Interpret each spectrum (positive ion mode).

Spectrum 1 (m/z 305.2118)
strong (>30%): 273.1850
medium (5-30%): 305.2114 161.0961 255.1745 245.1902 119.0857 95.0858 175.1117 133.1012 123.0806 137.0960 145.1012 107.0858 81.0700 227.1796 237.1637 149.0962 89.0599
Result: Composition C19H29O3+; not identified further. Estimated probability 1.00. Retention time: 590 s.
Assigned peaks: 81.0700 = C6H9+ | 95.0858 = C7H11+ | 107.0858 = C8H11+ | 119.0857 = C9H11+ | 133.1012 = C10H13+ | 137.0960 = C9H13O+ | 145.1012 = C11H13+ | 149.0962 = C10H13O+ | 161.0961 = C11H13O+ | 175.1117 = C12H15O+ | 227.1796 = C17H23+ (C2H6O3 lost) | 237.1637 = C18H21+ (CH8O3 lost) | 245.1902 = C17H25O+ (C2H4O2 lost) | 255.1745 = C18H23O+ (CH6O2 lost) | 273.1850 = C18H25O2+ (CH4O lost) | 305.2114 = precursor

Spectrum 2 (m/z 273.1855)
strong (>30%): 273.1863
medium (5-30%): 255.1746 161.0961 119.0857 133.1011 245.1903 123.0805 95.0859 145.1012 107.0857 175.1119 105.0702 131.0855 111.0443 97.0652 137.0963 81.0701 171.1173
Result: Composition C18H25O2+; not identified further. Estimated probability 1.00. Possibly an in-source product of scan 1. Retention time: 590 s.
Assigned peaks: 81.0701 = C6H9+ | 95.0859 = C7H11+ | 97.0652 = C6H9O+ | 105.0702 = C8H9+ | 107.0857 = C8H11+ | 111.0443 = C6H7O2+ | 119.0857 = C9H11+ | 131.0855 = C10H11+ | 133.1011 = C10H13+ | 137.0963 = C9H13O+ | 145.1012 = C11H13+ | 161.0961 = C11H13O+ | 171.1173 = C13H15+ | 175.1119 = C12H15O+ (C6H10O lost) | 245.1903 = C17H25O+ (CO lost) | 255.1746 = C18H23O+ (H2O lost) | 273.1863 = precursor

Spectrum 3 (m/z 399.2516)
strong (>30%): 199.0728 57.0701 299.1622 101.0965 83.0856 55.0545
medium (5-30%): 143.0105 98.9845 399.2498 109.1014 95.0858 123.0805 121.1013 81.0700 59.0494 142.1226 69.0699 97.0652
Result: Best structure, with high confidence: Tri(butoxyethyl)phosphate, CCCCOCCOP(=O)(OCCOCCCC)OCCOCCCC (C18H39O7P, [M+H]+). Class: Organic phosphoric acids and derivatives. Estimated probability 0.93. Retention time: 589 s.
Assigned peaks: 55.0545 = C4H7+ | 57.0701 = C4H9+ | 59.0494 = C3H7O+ | 69.0699 = C5H9+ | 81.0700 = C6H9+ | 83.0856 = C6H11+ | 95.0858 = C7H11+ | 97.0652 = C6H9O+ | 98.9845 = H4O4P+ | 101.0965 = C6H13O+ | 109.1014 = C8H13+ | 143.0105 = C2H8O5P+ | 199.0728 = C6H16O5P+ | 299.1622 = C12H28O6P+ | 399.2498 = precursor
Ranked candidates for C18H39O7P [M+H]+: Tri(butoxyethyl)phosphate, CCCCOCCOP(=O)(OCCOCCCC)OCCOCCCC: 0.93 | not listed: 0.07

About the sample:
Listed for the study as a whole: environmental samples, Synechococcus
MS platform: Q Exactive
This injection: material: marine DOM extract with 15 ug/mL algae extract added; method: positive mode, Q Exactive, MS2 DDA
Title: DOM LCMS Interlab Ring Trial - Lab 2
